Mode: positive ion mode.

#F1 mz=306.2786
57.0706 2 C4H9+
67.8958 14
96.8779 1
96.8813 3
110.0603 21 C6H8NO+
121.1013 3 C9H13+
124.0757 7 C7H10NO+
138.1276 13 C9H16N+
168.1746 2 C11H22N+
306.2787 100 C20H36NO+ precursor
Annotation: Likely formula C20H35NO ([M+H]+, ion C20H36NO+). Retention 11.3 min.

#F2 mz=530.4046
55.0549 8 C4H7+
67.9420 9
67.9440 10
69.0706 10 C5H9+
81.0704 12 C6H9+
83.0861 19 C6H11+
95.0860 10 C7H11+
97.1016 31 C7H13+
107.0859 11 C8H11+
121.1013 10 C9H13+
125.0962 41 C8H13O+
153.0908 10 C9H13O2+
189.1120 15 C9H17O4+
203.1277 33 C10H19O4+
227.1275 21 C12H19O4+
259.1537 51 C13H23O5+
311.2577 100 C19H35O3+
495.3677 82 C29H51O6+
Annotation: Likely formula C29H52O7 ([M+NH4]+, ion C29H56NO7+). Likely class: Glycerolipids. Retention 11.3 min.

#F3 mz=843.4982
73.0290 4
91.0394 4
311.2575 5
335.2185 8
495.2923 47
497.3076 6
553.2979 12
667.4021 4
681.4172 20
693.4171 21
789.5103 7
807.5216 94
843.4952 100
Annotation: Unassigned. Retention 11.4 min.

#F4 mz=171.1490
55.0550 2 C4H7+
62.9824 4
72.0450 30 C3H6NO+
83.0860 8 C6H11+
89.0714 51 C3H9N2O+
171.1489 100 C9H19N2O+ precursor
Annotation: Likely formula C9H18N2O ([M+H]+, ion C9H19N2O+). Retention 11.4 min.
Structure candidates for C9H18N2O [M+H]+, most likely first: 0.28 3-Cyclohexyl-1,1-dimethylurea, CN(C)C(=O)NC1CCCCC1; 0.72 something else

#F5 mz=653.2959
465.2280 26
479.2445 7
480.2513 12
503.2433 32 C31H35O6+
535.2700 45
561.2485 7
579.2596 100 C34H35N4O5+
593.2753 5 C35H37N4O5+
594.2826 16
621.2706 18 C36H37N4O6+
653.2961 75 C37H41N4O7+ precursor
Annotation: Likely formula C37H40N4O7 ([M+H]+, ion C37H41N4O7+). Retention 11.6 min.
Structure candidates for C37H40N4O7 [M+H]+, most likely first: 0.30 C=Cc1c(C)c2cc3nc(c4c5nc(cc6[nH]c(cc1[nH]2)c(C)c6CC)C(C)=C5C(=O)OC4(OC)C(=O)OC)C(CCC(=O)OC)C3C; 0.24 C=Cc1c2[nH]c(c1C)C=C1N=C(C(=C(O)C(=O)OC)C3=NC(=CC4=NC(=C2)C(C)=C4CC)C(C)=C3C(=O)OC)C(CCC(=O)OC)C1C; 0.03 CCC1=C(C=O)c2cc3[nH]c(cc4nc(c5c6[nH]c(cc1n2)c(C)c6C(=O)C5(OC)C(=O)OC)C(CCC(=O)OC)C4C)c(C)c3CC (in silico); 0.43 something else

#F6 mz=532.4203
57.0706 12 C4H9+
71.0862 10 C5H11+
81.0704 7 C6H9+
83.0860 7 C6H11+
85.1016 7 C6H13+
95.0859 8 C7H11+
97.1015 20 C7H13+
107.0858 7 C8H11+
109.1015 6 C8H13+
125.0961 35 C8H13O+
135.0804 6 C9H11O+
153.0909 8 C9H13O2+
189.1120 15 C9H17O4+
203.1276 24 C10H19O4+
227.1275 15 C12H19O4+
259.1537 61 C13H23O5+
313.2733 100 C19H37O3+
497.3832 44 C29H53O6+
Annotation: Likely formula C29H54O7 ([M+NH4]+, ion C29H58NO7+). Likely class: Glycerolipids. Retention 11.9 min.
Structure candidates for C29H54O7 [M+NH4]+, most likely first: 0.05 CCCCCCCCCCCCCCCC(=O)OCC(CO)OC(=O)CCCCCCCC(=O)OC (in silico); 0.05 CCCCCCCCCCCCCCCC(=O)OC(CO)COC(=O)CCCCCCCC(=O)OC (in silico); 0.90 something else

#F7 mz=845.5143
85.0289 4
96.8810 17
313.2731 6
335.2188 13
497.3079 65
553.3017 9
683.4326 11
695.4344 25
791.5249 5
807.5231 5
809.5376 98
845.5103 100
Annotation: Unassigned. Retention 12.1 min.

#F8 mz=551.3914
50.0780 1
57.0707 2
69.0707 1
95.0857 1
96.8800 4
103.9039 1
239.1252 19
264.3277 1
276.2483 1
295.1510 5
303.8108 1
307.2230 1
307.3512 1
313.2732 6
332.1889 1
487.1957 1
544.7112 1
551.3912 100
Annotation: Unassigned. Retention 12.1 min.

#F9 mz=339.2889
55.0550 14 C4H7+
57.0342 12 C3H5O+
57.0706 12 C4H9+
67.0548 11 C5H7+
69.0705 36 C5H9+
71.0861 10 C5H11+
79.0547 7 C6H7+
81.0705 14 C6H9+
83.0860 24 C6H11+
93.0703 7 C7H9+
95.0859 26 C7H11+
96.8785 10
97.1016 18 C7H13+
109.1014 12 C8H13+
111.1171 10 C8H15+
121.1013 15 C9H13+
135.1167 10 C10H15+
339.2889 100 C21H39O3+ precursor
Annotation: Composition C21H39O3+; not identified further. Likely class: Glycerolipids. Retention 12.3 min.

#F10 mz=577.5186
55.0550 10 C4H7+
57.0706 29 C4H9+
67.0549 16 C5H7+
68.9982 5
69.0705 22 C5H9+
71.0861 20 C5H11+
81.0704 25 C6H9+
83.0861 26 C6H11+
85.1017 15 C6H13+
95.0859 38 C7H11+
97.1015 14 C7H13+
109.1014 18 C8H13+
121.1013 9 C9H13+
123.1169 8 C9H15+
135.1167 5 C10H15+
239.2364 6 C16H31O+
265.2525 6 C18H33O+
577.5181 100 C37H69O4+ precursor
Annotation: Composition C37H69O4+; not identified further. Likely class: Glycerolipids. Retention 12.3 min.

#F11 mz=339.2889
55.0550 12 C4H7+
57.0342 10 C3H5O+
57.0706 13 C4H9+
67.0549 14 C5H7+
69.0705 28 C5H9+
71.0861 7 C5H11+
81.0704 16 C6H9+
83.0860 25 C6H11+
93.0703 10 C7H9+
95.0859 27 C7H11+
96.8790 13
97.1016 16 C7H13+
107.0856 8 C8H11+
109.1013 10 C8H13+
121.1013 17 C9H13+
135.1166 11 C10H15+
265.2520 10 C18H33O+
339.2888 100 C21H39O3+ precursor
Annotation: Composition C21H39O3+; not identified further. Retention 12.4 min.

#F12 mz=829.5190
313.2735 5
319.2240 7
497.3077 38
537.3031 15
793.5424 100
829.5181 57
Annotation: Unassigned. Retention 12.6 min.

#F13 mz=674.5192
60.0451 10 C2H6NO+
81.0704 5 C6H9+
95.0859 7 C7H11+
200.2007 24 C12H26NO+
266.2839 17 C18H36N+
284.2943 32 C18H38NO+
302.3048 6
448.4506 6
466.4615 100 C30H60NO2+
484.4720 35 C30H62NO3+
Annotation: Likely formula C37H71NO9 ([M+H]+, ion C37H72NO9+). Retention 12.7 min.

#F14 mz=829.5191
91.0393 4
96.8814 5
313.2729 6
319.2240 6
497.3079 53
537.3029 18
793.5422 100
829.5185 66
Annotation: Not annotated. Retention 12.7 min.

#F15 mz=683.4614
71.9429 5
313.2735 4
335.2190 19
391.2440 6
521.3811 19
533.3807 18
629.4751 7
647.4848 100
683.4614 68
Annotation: Not annotated. Retention 12.8 min.

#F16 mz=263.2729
55.0550 39 C4H7+
57.0706 15 C4H9+
67.0549 20 C5H7+
69.0705 90 C5H9+
71.0862 6 C5H11+
81.0704 61 C6H9+
83.0860 85 C6H11+
95.0860 61 C7H11+
96.8800 11
97.1016 100 C7H13+
109.1014 38 C8H13+
111.1171 47 C8H15+
123.1170 19 C9H15+
125.1325 8 C9H17+
137.1323 10 C10H17+
263.2733 10 C19H35+ precursor
Annotation: Composition C19H35+; not identified further. Retention 12.9 min.

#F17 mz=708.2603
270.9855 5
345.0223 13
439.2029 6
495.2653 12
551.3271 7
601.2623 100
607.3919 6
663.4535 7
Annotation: No annotation. Retention 12.9 min.

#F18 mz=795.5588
57.0707 1 C4H9+
61.0292 3 C2H5O2+
81.0705 1 C6H9+
85.0289 2 C4H5O2+
91.0395 2 C3H7O3+
95.0860 1 C7H11+
96.8803 5
97.0289 3 C5H5O2+
227.0323 1
243.0840 3 C9H16NaO6+
313.2734 3 C19H37O3+
497.3080 27 C25H46NaO8+
513.3056 2
523.3248 2 C27H48NaO8+
539.3185 12 C27H48NaO9+
633.5024 1
795.5580 100 C43H80NaO11+ precursor
Annotation: Likely formula C43H80O11 ([M+Na]+, ion C43H80NaO11+). Retention 12.9 min.

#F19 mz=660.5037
60.0451 12 C2H6NO+
81.0704 5 C6H9+
95.0859 8 C7H11+
109.1014 5 C8H13+
200.2007 24 C12H26NO+
266.2838 22 C18H36N+
284.2944 36 C18H38NO+
302.3051 7 C18H40NO2+
448.4510 7 C30H58NO+
466.4614 100 C30H60NO2+
484.4720 39 C30H62NO3+
642.4930 4
Annotation: Likely formula C36H69NO9 ([M+H]+, ion C36H70NO9+). Likely class: Sphingolipids. Retention 13.0 min.
Structure candidates for C36H69NO9 [M+H]+, most likely first: 0.20 CCCCCCCCCCCCCCCC(O)C(COC1OC(C(=O)O)C(O)C(O)C1O)NC(=O)CCCCCCCCCCC (in silico); 0.80 something else

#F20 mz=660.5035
60.0451 10 C2H6NO+
81.0704 5 C6H9+
95.0859 6 C7H11+
200.2007 25 C12H26NO+
266.2839 19 C18H36N+
284.2944 30 C18H38NO+
302.3048 6
448.4509 6 C30H58NO+
466.4614 100 C30H60NO2+
484.4720 36 C30H62NO3+
642.4932 4 C36H68NO8+
Annotation: Likely formula C36H69NO9 ([M+H]+, ion C36H70NO9+). Likely class: Sphingolipids. Retention 13.1 min.
Structure candidates for C36H69NO9 [M+H]+, most likely first: 0.20 CCCCCCCCCCCCCCCC(O)C(COC1OC(C(=O)O)C(O)C(O)C1O)NC(=O)CCCCCCCCCCC (in silico); 0.80 something else

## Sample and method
Source given for the study: environmental samples
Acquired on: QExactive+
Study design: Interlaboratory ring trial of non-targeted LC-MS/MS of dissolved organic matter (DOM). Seawater DOM extract was mixed with different amounts of Synechococcus algal extract and spiked with standards, and this data set comes from one laboratory. The design supports comparing sample types with differing algal extract proportions.
Material: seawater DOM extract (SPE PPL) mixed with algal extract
Treatment: algal extract only
Study: DOM LCMS Interlab Ring Trial - Lab 9
Tags: Interlab DOM LCMS ring trial
MassIVE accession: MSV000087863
